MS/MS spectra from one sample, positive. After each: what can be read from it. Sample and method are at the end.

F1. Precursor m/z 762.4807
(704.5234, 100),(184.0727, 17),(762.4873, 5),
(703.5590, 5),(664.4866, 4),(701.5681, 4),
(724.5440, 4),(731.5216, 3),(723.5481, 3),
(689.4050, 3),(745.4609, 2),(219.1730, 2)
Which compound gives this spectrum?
No confident match or formula. Retention time: 317 s.

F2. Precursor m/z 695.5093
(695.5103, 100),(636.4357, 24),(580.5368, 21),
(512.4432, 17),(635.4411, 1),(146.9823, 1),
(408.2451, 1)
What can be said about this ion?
Lipid SM 32:2;O2 (C37H73N2O6P, [M+Na]+); chains and positions are not fixed. Retention time: 270 s.
Peaks: 512.4432 C32H59NNaO2+ | 635.4411 C35H65NaO6P+ (C2H8N2 lost) | 636.4357 C34H64NNaO6P+ (C3H9N lost) | 695.5103 C37H73N2NaO6P+ (precursor)

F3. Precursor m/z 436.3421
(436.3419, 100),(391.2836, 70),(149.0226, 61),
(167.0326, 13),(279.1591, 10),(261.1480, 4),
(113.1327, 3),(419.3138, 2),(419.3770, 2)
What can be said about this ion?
Ion C26H46NO4+, likely [M+NH4]+ of C26H42O4; structure open. Retention time: 214 s.
Peaks: 113.1327 C8H17+ | 149.0226 C8H5O3+ | 279.1591 C16H23O4+ | 391.2836 C24H39O4+ (C2H7N lost) | 436.3419 C26H46NO4+ (precursor)

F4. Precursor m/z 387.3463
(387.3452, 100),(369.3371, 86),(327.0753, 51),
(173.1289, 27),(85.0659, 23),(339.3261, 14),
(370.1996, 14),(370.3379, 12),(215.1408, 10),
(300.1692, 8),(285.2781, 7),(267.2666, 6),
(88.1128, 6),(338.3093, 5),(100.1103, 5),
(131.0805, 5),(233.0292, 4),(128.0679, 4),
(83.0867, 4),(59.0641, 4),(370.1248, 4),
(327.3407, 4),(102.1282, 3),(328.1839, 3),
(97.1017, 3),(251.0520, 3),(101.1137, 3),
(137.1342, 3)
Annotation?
Ion C23H47O4+, likely [M+H]+ of C23H46O4; structure open. Retention time: 240 s.
Peaks: 83.0867 C6H11+ | 85.0659 C5H9O+ | 285.2781 C18H37O2+ | 339.3261 C22H43O2+ (CH4O2 lost) | 369.3371 C23H45O3+ (H2O lost) | 387.3452 C23H47O4+ (precursor)
Ranked candidates for C23H46O4 [M+H]+: [3-hydroxy-2-(hydroxymethyl)-2-methylpropyl] octadecanoate, CCCCCCCCCCCCCCCCCC(=O)OCC(C)(CO)CO (0.34) | not listed (0.66)

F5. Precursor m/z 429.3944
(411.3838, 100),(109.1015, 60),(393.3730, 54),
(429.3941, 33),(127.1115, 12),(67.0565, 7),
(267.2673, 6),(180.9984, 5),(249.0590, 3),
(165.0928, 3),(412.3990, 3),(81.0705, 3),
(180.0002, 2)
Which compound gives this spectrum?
Ion C26H53O4+, likely [M+H]+ of C26H52O4; structure open. Class: Fatty Acyls. Retention time: 273 s.
Peaks: 109.1015 C8H13+ | 127.1115 C8H15O+ | 267.2673 C18H35O+ | 393.3730 C26H49O2+ (2 H2O lost) | 411.3838 C26H51O3+ (H2O lost) | 429.3941 C26H53O4+ (precursor)

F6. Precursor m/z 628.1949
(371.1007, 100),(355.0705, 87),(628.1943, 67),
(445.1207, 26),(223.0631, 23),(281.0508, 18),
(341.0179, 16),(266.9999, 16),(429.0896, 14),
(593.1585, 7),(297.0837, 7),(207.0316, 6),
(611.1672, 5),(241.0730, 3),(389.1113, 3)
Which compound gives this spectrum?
Unassigned. Retention time: 234 s.

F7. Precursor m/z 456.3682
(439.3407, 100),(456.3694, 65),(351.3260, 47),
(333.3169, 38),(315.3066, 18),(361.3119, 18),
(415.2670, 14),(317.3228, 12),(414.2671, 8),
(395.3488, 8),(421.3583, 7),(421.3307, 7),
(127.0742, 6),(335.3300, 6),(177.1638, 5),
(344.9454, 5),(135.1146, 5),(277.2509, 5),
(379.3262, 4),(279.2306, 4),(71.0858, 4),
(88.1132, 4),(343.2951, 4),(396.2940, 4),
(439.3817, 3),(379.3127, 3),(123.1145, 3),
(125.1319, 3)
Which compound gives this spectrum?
Ion C26H50NO5+, likely [M+NH4]+ of C26H46O5; structure open. Retention time: 238 s.
Peaks: 71.0858 C5H11+ | 177.1638 C13H21+ | 279.2306 C18H31O2+ | 315.3066 C23H39+ | 317.3228 C23H41+ | 333.3169 C23H41O+ | 335.3300 C23H43O+ | 351.3260 C23H43O2+ | 361.3119 C24H41O2+ (C2H9NO3 lost) | 421.3307 C26H45O4+ (H2O + NH3 lost) | 439.3407 C26H47O5+ (NH3 lost) | 456.3694 C26H50NO5+ (precursor)
Ranked candidates for C26H46O5 [M+NH4]+: CCCCCCCCCCCCCCCCCC=C1CC(CO)(COC(C)=O)OC1=O (0.46) | not listed (0.54)

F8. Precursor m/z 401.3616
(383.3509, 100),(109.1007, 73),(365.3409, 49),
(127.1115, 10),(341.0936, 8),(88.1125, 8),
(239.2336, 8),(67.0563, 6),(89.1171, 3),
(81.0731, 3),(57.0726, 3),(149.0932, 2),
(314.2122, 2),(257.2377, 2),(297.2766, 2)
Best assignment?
Ion C24H49O4+, likely [M+H]+ of C24H48O4; structure open. Class: Fatty Acyls. Retention time: 217 s.
Peaks: 109.1007 C8H13+ | 127.1115 C8H15O+ | 365.3409 C24H45O2+ (2 H2O lost) | 383.3509 C24H47O3+ (H2O lost)

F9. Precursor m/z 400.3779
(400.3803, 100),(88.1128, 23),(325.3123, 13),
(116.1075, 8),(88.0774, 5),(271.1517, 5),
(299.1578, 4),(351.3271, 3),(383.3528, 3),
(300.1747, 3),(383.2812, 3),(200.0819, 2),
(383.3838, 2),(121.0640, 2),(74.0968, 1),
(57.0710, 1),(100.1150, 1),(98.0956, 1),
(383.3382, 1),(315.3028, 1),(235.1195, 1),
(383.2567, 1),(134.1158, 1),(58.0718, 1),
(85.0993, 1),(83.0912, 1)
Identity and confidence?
Ion C24H50NO3+, likely [M+H]+ of C24H49NO3; structure open. Retention time: 255 s.
Peaks: 57.0710 C4H9+ | 74.0968 C4H12N+ | 88.1128 C5H14N+ | 98.0956 C6H12N+ | 116.1075 C6H14NO+ | 121.0640 C8H9O+ | 325.3123 C21H41O2+ (C3H9NO lost) | 351.3271 C23H43O2+ (CH7NO lost) | 383.3528 C24H47O3+ (NH3 lost) | 400.3803 C24H50NO3+ (precursor)
Ranked candidates for C24H49NO3 [M+H]+: N,N-bis(3-hydroxypropyl)octadecanamide, CCCCCCCCCCCCCCCCCC(=O)N(CCCO)CCCO (0.10) | N,N-bis(2-hydroxypropyl)octadecanamide, CCCCCCCCCCCCCCCCCC(=O)N(CC(C)O)CC(C)O (0.04) | not listed (0.86)

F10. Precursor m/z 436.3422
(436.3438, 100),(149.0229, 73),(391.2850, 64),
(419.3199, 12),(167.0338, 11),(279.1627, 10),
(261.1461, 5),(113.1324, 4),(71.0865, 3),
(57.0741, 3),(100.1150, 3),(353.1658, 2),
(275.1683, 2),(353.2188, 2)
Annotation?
Ion C26H46NO4+, likely [M+NH4]+ of C26H42O4; structure open. Class: Benzene and substituted derivatives. Retention time: 299 s.
Peaks: 71.0865 C5H11+ | 113.1324 C8H17+ | 149.0229 C8H5O3+ | 167.0338 C8H7O4+ | 391.2850 C24H39O4+ (C2H7N lost) | 436.3438 C26H46NO4+ (precursor)

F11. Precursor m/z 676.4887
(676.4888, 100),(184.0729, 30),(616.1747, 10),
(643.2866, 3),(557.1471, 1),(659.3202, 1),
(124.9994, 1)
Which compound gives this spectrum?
phosphatidylcholine; PC 28:1; C36H70NO8P; [M+H]+. Retention time: 277 s.
Peaks: 184.0729 C5H15NO4P+ | 676.4888 C36H71NO8P+ (precursor)

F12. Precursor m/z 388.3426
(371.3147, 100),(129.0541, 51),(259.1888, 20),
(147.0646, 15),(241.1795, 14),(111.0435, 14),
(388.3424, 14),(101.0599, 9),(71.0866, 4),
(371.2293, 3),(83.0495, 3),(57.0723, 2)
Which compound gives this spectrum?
Ion formula C22H46NO4+; adduct and structure open. Retention time: 250 s.
Peaks: 101.0599 C5H9O2+ | 111.0435 C6H7O2+ | 129.0541 C6H9O3+ | 147.0646 C6H11O4+ | 371.3147 C22H43O4+ (NH3 lost) | 388.3424 C22H46NO4+ (precursor)

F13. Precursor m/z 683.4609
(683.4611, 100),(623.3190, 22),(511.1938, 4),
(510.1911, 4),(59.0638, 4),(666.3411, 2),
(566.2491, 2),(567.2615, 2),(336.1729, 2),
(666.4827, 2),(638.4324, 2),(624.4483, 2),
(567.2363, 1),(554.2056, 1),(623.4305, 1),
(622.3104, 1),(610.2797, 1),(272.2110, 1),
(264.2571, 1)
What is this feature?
Unknown. Retention time: 297 s.

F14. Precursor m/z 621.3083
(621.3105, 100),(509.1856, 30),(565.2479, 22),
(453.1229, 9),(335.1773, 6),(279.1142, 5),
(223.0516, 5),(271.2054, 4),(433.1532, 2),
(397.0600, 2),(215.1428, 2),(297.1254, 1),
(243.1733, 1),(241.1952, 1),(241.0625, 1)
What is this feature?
Ion C33H51O7P2+, likely [M+H]+ of C33H50O7P2; structure open. Retention time: 287 s.
Peaks: 215.1428 C15H19O+ | 223.0516 C11H12O3P+ | 271.2054 C19H27O+ | 397.0600 C17H19O7P2+ | 433.1532 C19H31O7P2+ | 453.1229 C21H27O7P2+ | 509.1856 C25H35O7P2+ | 565.2479 C29H43O7P2+ (C4H8 lost) | 621.3105 C33H51O7P2+ (precursor)
Ranked candidates for C33H50O7P2 [M+H]+: CC(C)(C)c1ccc(OP2OCC3(CO2)COP(=O)(Oc2ccc(C(C)(C)C)cc2C(C)(C)C)OC3)c(C(C)(C)C)c1 (0.30) | CC(C)(C)c1ccc(OP2(=O)OCC3(CO2)COP(=O)(c2ccc(C(C)(C)C)cc2C(C)(C)C)OC3)c(C(C)(C)C)c1 (in silico) (0.04) | not listed (0.66)

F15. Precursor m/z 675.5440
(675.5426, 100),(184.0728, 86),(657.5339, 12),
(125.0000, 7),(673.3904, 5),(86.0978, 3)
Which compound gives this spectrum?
Level 3: SM 32:1;O2 | C37H75N2O6P | [M+H]+. Retention time: 302 s.
Peaks: 125.0000 C2H6O4P+ | 184.0728 C5H15NO4P+ | 657.5339 C37H74N2O5P+ (H2O lost) | 675.5426 C37H76N2O6P+ (precursor)

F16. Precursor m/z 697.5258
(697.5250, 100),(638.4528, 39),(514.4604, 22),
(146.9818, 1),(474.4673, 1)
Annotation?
Lipid SM 32:1;O2 (C37H75N2O6P, [M+Na]+); chains and positions are not fixed. Retention time: 302 s.
Peaks: 638.4528 C34H66NNaO6P+ (C3H9N lost) | 697.5250 C37H75N2NaO6P+ (precursor)

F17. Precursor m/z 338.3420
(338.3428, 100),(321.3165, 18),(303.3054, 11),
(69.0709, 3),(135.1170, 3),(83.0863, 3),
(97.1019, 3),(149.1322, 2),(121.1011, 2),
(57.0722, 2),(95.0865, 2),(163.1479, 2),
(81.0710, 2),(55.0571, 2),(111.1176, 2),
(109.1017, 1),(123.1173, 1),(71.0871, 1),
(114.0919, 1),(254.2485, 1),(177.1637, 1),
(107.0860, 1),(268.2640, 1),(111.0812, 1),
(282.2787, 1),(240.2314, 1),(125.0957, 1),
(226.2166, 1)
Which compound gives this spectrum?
C22H43NO, seen as [M+H]+: FA 22:1 amide. Retention time: 268 s.
Peaks: 69.0709 C5H9+ | 81.0710 C6H9+ | 83.0863 C6H11+ | 95.0865 C7H11+ | 97.1019 C7H13+ | 107.0860 C8H11+ | 109.1017 C8H13+ | 111.0812 C7H11O+ | 111.1176 C8H15+ | 114.0919 C6H12NO+ | 121.1011 C9H13+ | 123.1173 C9H15+ | 125.0957 C8H13O+ | 135.1170 C10H15+ | 149.1322 C11H17+ | 163.1479 C12H19+ | 177.1637 C13H21+ | 226.2166 C14H28NO+ | 240.2314 C15H30NO+ (C7H14 lost) | 254.2485 C16H32NO+ (C6H12 lost) | 303.3054 C22H39+ (H2O + NH3 lost) | 321.3165 C22H41O+ (NH3 lost) | 338.3428 C22H44NO+ (precursor)

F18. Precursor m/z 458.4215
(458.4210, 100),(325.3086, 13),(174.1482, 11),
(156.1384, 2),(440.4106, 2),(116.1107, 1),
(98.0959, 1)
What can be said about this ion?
Ion C27H56NO4+, likely [M+H]+ of C27H55NO4; structure open. Class: Fatty Acyls. Retention time: 296 s.
Peaks: 98.0959 C6H12N+ | 156.1384 C9H18NO+ | 174.1482 C9H20NO2+ | 325.3086 C21H41O2+ | 440.4106 C27H54NO3+ (H2O lost) | 458.4210 C27H56NO4+ (precursor)
Ranked candidates for C27H55NO4 [M+H]+: CCCCCCCCCCCCCCCCCC(=O)OC(C)CN(CC(C)O)CC(C)O (in silico) (0.10) | not listed (0.90)

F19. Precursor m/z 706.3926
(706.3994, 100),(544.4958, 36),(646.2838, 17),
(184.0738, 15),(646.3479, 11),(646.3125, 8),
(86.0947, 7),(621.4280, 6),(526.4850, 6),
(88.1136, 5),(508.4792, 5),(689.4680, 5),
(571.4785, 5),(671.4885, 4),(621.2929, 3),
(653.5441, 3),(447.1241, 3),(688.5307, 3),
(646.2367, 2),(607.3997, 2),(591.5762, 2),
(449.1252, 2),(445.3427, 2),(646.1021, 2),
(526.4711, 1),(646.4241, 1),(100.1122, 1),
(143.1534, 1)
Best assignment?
No annotation. Retention time: 293 s.

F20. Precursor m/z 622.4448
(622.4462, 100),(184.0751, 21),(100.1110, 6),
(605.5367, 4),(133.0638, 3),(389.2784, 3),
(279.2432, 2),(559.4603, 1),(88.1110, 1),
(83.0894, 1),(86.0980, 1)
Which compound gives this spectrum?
Fragments are those of a phosphatidylcholine. Mass fits PC 24:0, C32H64NO8P, as [M+H]+. Sum composition; the individual chains are not resolved. Retention time: 222 s.
Peaks: 184.0751 C12H10NO+ | 622.4462 C32H65NO8P+ (precursor)

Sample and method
Source: Homo sapiens
Study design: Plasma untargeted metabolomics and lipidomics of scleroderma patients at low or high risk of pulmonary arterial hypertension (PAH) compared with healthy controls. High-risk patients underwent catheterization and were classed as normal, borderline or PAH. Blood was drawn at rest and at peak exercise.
This injection: material: plasma; method: reversed-phase LC-MS, positive mode, QTOF; treatment: peak exercise; clinical group: healthy control
Dataset: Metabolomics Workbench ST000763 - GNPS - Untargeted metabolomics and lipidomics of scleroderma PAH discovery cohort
